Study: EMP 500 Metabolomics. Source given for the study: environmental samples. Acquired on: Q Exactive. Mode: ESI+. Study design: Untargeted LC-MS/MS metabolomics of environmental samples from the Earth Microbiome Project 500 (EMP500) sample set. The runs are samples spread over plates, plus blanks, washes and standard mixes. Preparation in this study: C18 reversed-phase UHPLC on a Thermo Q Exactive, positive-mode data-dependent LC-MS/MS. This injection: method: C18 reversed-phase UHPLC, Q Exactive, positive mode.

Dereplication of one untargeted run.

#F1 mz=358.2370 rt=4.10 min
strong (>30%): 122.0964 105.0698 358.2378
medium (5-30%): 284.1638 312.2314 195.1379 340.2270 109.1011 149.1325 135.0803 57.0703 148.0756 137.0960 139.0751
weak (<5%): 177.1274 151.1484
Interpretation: Likely formula C22H31NO3 ([M+H]+, ion C22H32NO3+). Estimated probability 0.92.
Peaks: 57.0703: C4H9+ | 105.0698: C8H9+ | 109.1011: C8H13+ | 122.0964: C8H12N+ | 135.0803: C9H11O+ | 137.0960: C9H13O+ | 139.0751: C8H11O2+ | 148.0756: C9H10NO+ | 149.1325: C11H17+ | 151.1484: C11H19+ | 177.1274: C12H17O+ (C10H15NO2 lost) | 195.1379: C12H19O2+ (C10H13NO lost) | 284.1638: C18H22NO2+ (C4H10O lost) | 312.2314: C21H30NO+ (CH2O2 lost) | 340.2270: C22H30NO2+ (H2O lost) | 358.2378: C22H32NO3+ (precursor)

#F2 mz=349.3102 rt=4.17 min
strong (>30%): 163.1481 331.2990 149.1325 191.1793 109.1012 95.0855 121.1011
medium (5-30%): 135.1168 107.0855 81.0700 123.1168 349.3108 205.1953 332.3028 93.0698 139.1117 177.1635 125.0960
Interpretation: Ion formula C23H41O2+; adduct and structure open. Estimated probability 0.99.
Peaks: 81.0700: C6H9+ | 93.0698: C7H9+ | 95.0855: C7H11+ | 107.0855: C8H11+ | 109.1012: C8H13+ | 121.1011: C9H13+ | 123.1168: C9H15+ | 125.0960: C8H13O+ | 135.1168: C10H15+ | 139.1117: C9H15O+ | 149.1325: C11H17+ | 163.1481: C12H19+ (C11H22O2 lost) | 177.1635: C13H21+ (C10H20O2 lost) | 191.1793: C14H23+ (C9H18O2 lost) | 205.1953: C15H25+ (C8H16O2 lost) | 331.2990: C23H39O+ (H2O lost) | 349.3108: C23H41O2+ (precursor)

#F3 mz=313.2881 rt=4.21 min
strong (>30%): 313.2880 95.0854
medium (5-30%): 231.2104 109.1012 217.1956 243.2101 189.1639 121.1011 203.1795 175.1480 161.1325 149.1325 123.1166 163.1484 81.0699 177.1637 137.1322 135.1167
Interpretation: Ion formula C23H37+; adduct and structure open. Estimated probability 0.90.
Peaks: 81.0699: C6H9+ | 95.0854: C7H11+ | 109.1012: C8H13+ | 121.1011: C9H13+ (C14H24 lost) | 123.1166: C9H15+ (C14H22 lost) | 135.1167: C10H15+ (C13H22 lost) | 137.1322: C10H17+ (C13H20 lost) | 149.1325: C11H17+ (C12H20 lost) | 161.1325: C12H17+ (C11H20 lost) | 163.1484: C12H19+ (C11H18 lost) | 175.1480: C13H19+ (C10H18 lost) | 177.1637: C13H21+ (C10H16 lost) | 189.1639: C14H21+ (C9H16 lost) | 203.1795: C15H23+ (C8H14 lost) | 217.1956: C16H25+ (C7H12 lost) | 231.2104: C17H27+ (C6H10 lost) | 243.2101: C18H27+ (C5H10 lost) | 313.2880: C23H37+ (precursor)

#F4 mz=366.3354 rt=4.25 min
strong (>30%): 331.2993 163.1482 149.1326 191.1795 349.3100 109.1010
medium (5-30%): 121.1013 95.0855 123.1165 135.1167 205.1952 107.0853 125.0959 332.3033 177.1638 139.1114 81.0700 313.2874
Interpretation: Likely formula C23H40O2 ([M+NH4]+, ion C23H44NO2+). Estimated probability 0.97.
Peaks: 81.0700: C6H9+ | 95.0855: C7H11+ | 107.0853: C8H11+ | 109.1010: C8H13+ | 121.1013: C9H13+ | 123.1165: C9H15+ | 125.0959: C8H13O+ | 135.1167: C10H15+ | 139.1114: C9H15O+ | 149.1326: C11H17+ | 163.1482: C12H19+ | 177.1638: C13H21+ (C10H23NO2 lost) | 191.1795: C14H23+ (C9H21NO2 lost) | 205.1952: C15H25+ (C8H19NO2 lost) | 313.2874: C23H37+ (2 H2O + NH3 lost) | 331.2993: C23H39O+ (H2O + NH3 lost) | 349.3100: C23H41O2+ (NH3 lost)

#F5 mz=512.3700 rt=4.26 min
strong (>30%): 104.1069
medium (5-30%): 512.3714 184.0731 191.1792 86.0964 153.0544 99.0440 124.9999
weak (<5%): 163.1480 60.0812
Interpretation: Ion formula C25H55NO7P+; adduct and structure open. Estimated probability 0.94.
Peaks: 60.0812: C3H10N+ | 86.0964: C5H12N+ | 99.0440: C5H7O2+ | 104.1069: C5H14NO+ | 124.9999: C2H6O4P+ | 153.0544: C8H9O3+ | 163.1480: C12H19+ | 184.0731: C5H15NO4P+ | 191.1792: C14H23+ | 512.3714: C25H55NO7P+ (precursor)

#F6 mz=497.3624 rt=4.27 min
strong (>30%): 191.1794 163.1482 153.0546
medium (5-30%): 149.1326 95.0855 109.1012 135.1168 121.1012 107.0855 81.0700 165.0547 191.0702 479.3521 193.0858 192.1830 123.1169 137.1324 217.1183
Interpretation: Ion formula C32H49O4+; adduct and structure open. Estimated probability 0.99.
Peaks: 81.0700: C6H9+ | 95.0855: C7H11+ | 107.0855: C8H11+ | 109.1012: C8H13+ | 121.1012: C9H13+ | 123.1169: C9H15+ | 135.1168: C10H15+ | 137.1324: C10H17+ | 149.1326: C11H17+ | 153.0546: C8H9O3+ | 163.1482: C12H19+ | 165.0547: C9H9O3+ | 191.0702: C11H11O3+ | 191.1794: C14H23+ | 193.0858: C11H13O3+ | 479.3521: C32H47O3+ (H2O lost)

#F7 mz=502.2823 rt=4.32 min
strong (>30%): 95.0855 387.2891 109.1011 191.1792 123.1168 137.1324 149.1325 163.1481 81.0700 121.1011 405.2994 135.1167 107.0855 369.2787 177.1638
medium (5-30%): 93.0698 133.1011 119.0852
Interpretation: Likely formula C25H40O7S ([M+NH4]+, ion C25H44NO7S+). Estimated probability 0.98.
Peaks: 81.0700: C6H9+ | 93.0698: C7H9+ | 95.0855: C7H11+ | 107.0855: C8H11+ | 109.1011: C8H13+ | 119.0852: C9H11+ | 121.1011: C9H13+ | 123.1168: C9H15+ | 133.1011: C10H13+ | 135.1167: C10H15+ | 137.1324: C10H17+ | 149.1325: C11H17+ | 163.1481: C12H19+ | 177.1638: C13H21+ | 191.1792: C14H23+ | 405.2994: C25H41O4+ (H3NO3S lost)

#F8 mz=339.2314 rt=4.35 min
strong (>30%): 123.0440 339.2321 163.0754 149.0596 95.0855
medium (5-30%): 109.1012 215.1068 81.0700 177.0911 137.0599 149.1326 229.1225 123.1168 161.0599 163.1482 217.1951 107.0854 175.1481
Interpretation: Ion formula probably C23H31O2+. Estimated probability 0.78.
Peaks: 81.0700: C6H9+ | 95.0855: C7H11+ | 107.0854: C8H11+ | 109.1012: C8H13+ | 123.0440: C7H7O2+ | 123.1168: C9H15+ | 137.0599: C8H9O2+ | 149.0596: C9H9O2+ (C14H22 lost) | 149.1326: C11H17+ (C12H14O2 lost) | 161.0599: C10H9O2+ (C13H22 lost) | 163.0754: C10H11O2+ (C13H20 lost) | 163.1482: C12H19+ (C11H12O2 lost) | 175.1481: C13H19+ (C10H12O2 lost) | 177.0911: C11H13O2+ (C12H18 lost) | 215.1068: C14H15O2+ (C9H16 lost) | 217.1951: C16H25+ (C7H6O2 lost) | 229.1225: C15H17O2+ (C8H14 lost) | 339.2321: C23H31O2+ (precursor)

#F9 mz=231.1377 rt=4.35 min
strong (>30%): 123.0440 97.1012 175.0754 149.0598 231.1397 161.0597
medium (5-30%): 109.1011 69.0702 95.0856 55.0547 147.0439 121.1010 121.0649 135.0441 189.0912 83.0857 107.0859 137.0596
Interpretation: Ion formula C15H19O2+; adduct and structure open. Estimated probability 1.00.
Peaks: 55.0547: C4H7+ (C11H12O2 lost) | 69.0702: C5H9+ (C10H10O2 lost) | 83.0857: C6H11+ (C9H8O2 lost) | 95.0856: C7H11+ (C8H8O2 lost) | 97.1012: C7H13+ (C8H6O2 lost) | 107.0859: C8H11+ (C7H8O2 lost) | 109.1011: C8H13+ (C7H6O2 lost) | 121.0649: C8H9O+ (C7H10O lost) | 121.1010: C9H13+ (C6H6O2 lost) | 123.0440: C7H7O2+ (C8H12 lost) | 135.0441: C8H7O2+ (C7H12 lost) | 137.0596: C8H9O2+ (C7H10 lost) | 147.0439: C9H7O2+ (C6H12 lost) | 149.0598: C9H9O2+ (C6H10 lost) | 161.0597: C10H9O2+ (C5H10 lost) | 175.0754: C11H11O2+ (C4H8 lost) | 189.0912: C12H13O2+ (C3H6 lost) | 231.1397: C15H19O2+ (precursor)

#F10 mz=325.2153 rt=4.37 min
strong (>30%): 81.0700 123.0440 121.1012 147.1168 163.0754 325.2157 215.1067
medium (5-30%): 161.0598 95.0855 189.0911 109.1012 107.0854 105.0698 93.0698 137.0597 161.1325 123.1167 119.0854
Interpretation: Ion formula probably C22H29O2+. Estimated probability 0.79.
Peaks: 81.0700: C6H9+ | 93.0698: C7H9+ | 95.0855: C7H11+ | 105.0698: C8H9+ | 107.0854: C8H11+ | 109.1012: C8H13+ | 119.0854: C9H11+ | 121.1012: C9H13+ | 123.0440: C7H7O2+ | 123.1167: C9H15+ | 137.0597: C8H9O2+ (C14H20 lost) | 147.1168: C11H15+ (C11H14O2 lost) | 161.0598: C10H9O2+ (C12H20 lost) | 161.1325: C12H17+ (C10H12O2 lost) | 163.0754: C10H11O2+ (C12H18 lost) | 189.0911: C12H13O2+ (C10H16 lost) | 215.1067: C14H15O2+ (C8H14 lost) | 325.2157: C22H29O2+ (precursor)

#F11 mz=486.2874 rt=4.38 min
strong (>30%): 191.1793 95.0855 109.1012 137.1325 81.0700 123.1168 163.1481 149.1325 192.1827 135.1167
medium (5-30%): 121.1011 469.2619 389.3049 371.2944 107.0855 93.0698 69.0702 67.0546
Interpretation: Likely formula C25H40O6S ([M+NH4]+, ion C25H44NO6S+). Estimated probability 0.99.
Peaks: 67.0546: C5H7+ | 69.0702: C5H9+ | 81.0700: C6H9+ | 93.0698: C7H9+ | 95.0855: C7H11+ | 107.0855: C8H11+ | 109.1012: C8H13+ | 121.1011: C9H13+ | 123.1168: C9H15+ | 135.1167: C10H15+ | 137.1325: C10H17+ | 149.1325: C11H17+ | 163.1481: C12H19+ | 191.1793: C14H23+ | 389.3049: C25H41O3+ (H3NO3S lost) | 469.2619: C25H41O6S+ (NH3 lost)
Ranked candidates for C25H40O6S [M+NH4]+: 7% halisulfate 9, CC1CCC2C(=CCCC2(C)C)C1(C)CCC(CCCC1=CC(=O)OC1)COS(=O)(=O)O | 5% CC1CCC2C(=CCCC2(C)C)C1(C)CCC(CCCC1=CCOC1=O)COS(=O)(=O)O | 88% not listed

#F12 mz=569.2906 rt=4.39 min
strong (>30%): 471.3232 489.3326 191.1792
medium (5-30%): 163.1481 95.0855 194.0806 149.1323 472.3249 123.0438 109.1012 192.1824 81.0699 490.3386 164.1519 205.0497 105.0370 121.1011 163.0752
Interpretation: Likely formula C31H46O6S ([M+Na]+, ion C31H46NaO6S+). Estimated probability 0.93.
Peaks: 81.0699: C6H9+ | 95.0855: C7H11+ | 105.0370: C4H9OS+ | 109.1012: C8H13+ | 121.1011: C9H13+ | 123.0438: C7H7O2+ | 149.1323: C11H17+ | 163.0752: C10H11O2+ | 163.1481: C12H19+ | 191.1792: C14H23+ | 471.3232: C31H44NaO2+ (H2O4S lost) | 489.3326: C31H46NaO3+ (SO3 lost)

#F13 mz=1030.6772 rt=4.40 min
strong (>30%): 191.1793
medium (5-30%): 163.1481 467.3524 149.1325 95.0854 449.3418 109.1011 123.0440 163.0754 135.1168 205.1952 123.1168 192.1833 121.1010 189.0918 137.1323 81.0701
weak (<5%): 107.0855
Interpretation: Ion formula C48H103N3NaO14P2+; adduct and structure open. This ion alone may not settle the call. Estimated probability 0.92.
Peaks: 81.0701: C6H9+ | 95.0854: C7H11+ | 107.0855: C8H11+ | 109.1011: C8H13+ | 121.1010: C9H13+ | 123.0440: C7H7O2+ | 123.1168: C9H15+ | 135.1168: C10H15+ | 137.1323: C10H17+ | 149.1325: C11H17+ | 163.0754: C10H11O2+ | 163.1481: C12H19+ | 191.1793: C14H23+ | 205.1952: C15H25+

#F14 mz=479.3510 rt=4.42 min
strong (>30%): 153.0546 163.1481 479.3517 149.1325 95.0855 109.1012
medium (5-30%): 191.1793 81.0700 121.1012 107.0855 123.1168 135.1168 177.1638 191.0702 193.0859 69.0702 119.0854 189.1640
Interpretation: Ion formula C32H47O3+; adduct and structure open. Estimated probability 0.99.
Peaks: 69.0702: C5H9+ | 81.0700: C6H9+ | 95.0855: C7H11+ | 107.0855: C8H11+ | 109.1012: C8H13+ | 119.0854: C9H11+ | 121.1012: C9H13+ | 123.1168: C9H15+ | 135.1168: C10H15+ | 149.1325: C11H17+ | 153.0546: C8H9O3+ | 163.1481: C12H19+ | 177.1638: C13H21+ | 189.1640: C14H21+ | 191.0702: C11H11O3+ | 191.1793: C14H23+ | 193.0859: C11H13O3+ | 479.3517: C32H47O3+ (precursor)

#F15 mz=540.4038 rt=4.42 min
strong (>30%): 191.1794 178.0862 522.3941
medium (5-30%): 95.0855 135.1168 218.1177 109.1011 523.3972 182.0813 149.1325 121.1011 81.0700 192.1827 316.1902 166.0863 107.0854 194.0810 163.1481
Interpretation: The ion is best explained as C34H54NO4+.
Peaks: 81.0700: C6H9+ | 95.0855: C7H11+ | 107.0854: C8H11+ | 109.1011: C8H13+ | 121.1011: C9H13+ | 135.1168: C10H15+ | 149.1325: C11H17+ | 163.1481: C12H19+ | 166.0863: C9H12NO2+ | 178.0862: C10H12NO2+ | 182.0813: C9H12NO3+ | 191.1794: C14H23+ | 194.0810: C10H12NO3+ | 218.1177: C13H16NO2+ | 316.1902: C19H26NO3+ | 522.3941: C34H52NO3+ (H2O lost)

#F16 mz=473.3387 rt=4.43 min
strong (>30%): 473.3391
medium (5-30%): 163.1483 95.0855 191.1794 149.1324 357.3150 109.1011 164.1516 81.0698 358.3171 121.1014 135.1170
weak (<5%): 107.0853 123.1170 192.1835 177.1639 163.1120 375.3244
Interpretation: Ion formula C31H46NaO2+; adduct and structure open. This ion alone may not settle the call. Estimated probability 0.97.
Peaks: 81.0698: C6H9+ | 95.0855: C7H11+ | 107.0853: C8H11+ | 109.1011: C8H13+ | 121.1014: C9H13+ | 123.1170: C9H15+ | 135.1170: C10H15+ | 149.1324: C11H17+ | 163.1120: C11H15O+ | 163.1483: C12H19+ | 177.1639: C13H21+ | 191.1794: C14H23+ | 357.3150: C25H41O+ (C6H5NaO lost) | 473.3391: C31H46NaO2+ (precursor)

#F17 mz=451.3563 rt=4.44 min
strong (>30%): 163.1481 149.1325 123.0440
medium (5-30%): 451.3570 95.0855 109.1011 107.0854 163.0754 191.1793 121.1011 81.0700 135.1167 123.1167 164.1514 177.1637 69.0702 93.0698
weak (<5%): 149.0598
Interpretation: Ion formula C31H47O2+; adduct and structure open. Estimated probability 0.99.
Peaks: 69.0702: C5H9+ | 81.0700: C6H9+ | 93.0698: C7H9+ | 95.0855: C7H11+ | 107.0854: C8H11+ | 109.1011: C8H13+ | 121.1011: C9H13+ | 123.0440: C7H7O2+ | 123.1167: C9H15+ | 135.1167: C10H15+ | 149.0598: C9H9O2+ | 149.1325: C11H17+ | 163.0754: C10H11O2+ | 163.1481: C12H19+ | 177.1637: C13H21+ | 191.1793: C14H23+ | 451.3570: C31H47O2+ (precursor)

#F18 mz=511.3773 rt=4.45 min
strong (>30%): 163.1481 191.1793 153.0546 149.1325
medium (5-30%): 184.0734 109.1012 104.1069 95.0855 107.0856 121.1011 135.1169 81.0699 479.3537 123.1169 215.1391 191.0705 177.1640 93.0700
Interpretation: Ion formula C33H51O4+; adduct and structure open. Estimated probability 0.94.
Peaks: 81.0699: C6H9+ | 93.0700: C7H9+ | 95.0855: C7H11+ | 107.0856: C8H11+ | 109.1012: C8H13+ | 121.1011: C9H13+ | 123.1169: C9H15+ | 135.1169: C10H15+ | 149.1325: C11H17+ | 153.0546: C8H9O3+ | 163.1481: C12H19+ | 177.1640: C13H21+ | 184.0734: C9H12O4+• | 191.0705: C11H11O3+ | 191.1793: C14H23+ | 479.3537: C32H47O3+ (CH4O lost)

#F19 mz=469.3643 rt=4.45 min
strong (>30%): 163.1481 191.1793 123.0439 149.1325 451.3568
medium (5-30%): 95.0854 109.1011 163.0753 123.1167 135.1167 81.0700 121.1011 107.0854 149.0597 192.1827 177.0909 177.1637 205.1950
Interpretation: Ion formula C31H49O3+; adduct and structure open. Estimated probability 0.91.
Peaks: 81.0700: C6H9+ | 95.0854: C7H11+ | 107.0854: C8H11+ | 109.1011: C8H13+ | 121.1011: C9H13+ | 123.0439: C7H7O2+ | 123.1167: C9H15+ | 135.1167: C10H15+ | 149.0597: C9H9O2+ | 149.1325: C11H17+ | 163.0753: C10H11O2+ | 163.1481: C12H19+ | 177.0909: C11H13O2+ | 177.1637: C13H21+ | 191.1793: C14H23+ | 205.1950: C15H25+ | 451.3568: C31H47O2+ (H2O lost)

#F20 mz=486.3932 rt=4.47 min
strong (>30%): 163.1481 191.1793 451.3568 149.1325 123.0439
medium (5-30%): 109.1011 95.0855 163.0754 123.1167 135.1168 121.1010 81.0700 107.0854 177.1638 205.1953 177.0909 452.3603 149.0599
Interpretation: Ion formula C31H52NO3+; adduct and structure open. Likely class: Prenol lipids. Estimated probability 0.99.
Peaks: 81.0700: C6H9+ | 95.0855: C7H11+ | 107.0854: C8H11+ | 109.1011: C8H13+ | 121.1010: C9H13+ | 123.0439: C7H7O2+ | 123.1167: C9H15+ | 135.1168: C10H15+ | 149.0599: C9H9O2+ | 149.1325: C11H17+ | 163.0754: C10H11O2+ | 163.1481: C12H19+ | 177.0909: C11H13O2+ | 177.1638: C13H21+ | 191.1793: C14H23+ | 205.1953: C15H25+ | 451.3568: C31H47O2+ (H2O + NH3 lost)
